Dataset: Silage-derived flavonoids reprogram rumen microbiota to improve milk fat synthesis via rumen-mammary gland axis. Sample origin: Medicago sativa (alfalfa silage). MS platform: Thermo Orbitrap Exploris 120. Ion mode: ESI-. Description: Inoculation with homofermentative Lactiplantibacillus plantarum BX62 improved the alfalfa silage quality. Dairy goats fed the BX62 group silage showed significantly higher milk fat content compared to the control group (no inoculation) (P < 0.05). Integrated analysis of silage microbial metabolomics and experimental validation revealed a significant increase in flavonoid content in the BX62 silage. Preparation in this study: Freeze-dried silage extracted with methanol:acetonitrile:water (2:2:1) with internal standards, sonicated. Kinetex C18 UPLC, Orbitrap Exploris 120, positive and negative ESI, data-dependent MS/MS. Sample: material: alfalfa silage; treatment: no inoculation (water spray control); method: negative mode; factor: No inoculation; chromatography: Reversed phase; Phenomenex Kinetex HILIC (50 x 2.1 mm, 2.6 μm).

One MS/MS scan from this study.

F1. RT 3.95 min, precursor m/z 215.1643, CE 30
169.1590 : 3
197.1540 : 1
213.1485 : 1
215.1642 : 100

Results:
F1 (215.1643): Composition C12H23O3-; not identified further. (p = 1.00).
Fragment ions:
- 169.1590 C11H21O- (CH2O2 lost)
- 197.1540 C12H21O2- (H2O lost)
- 215.1642 C12H23O3- (precursor)
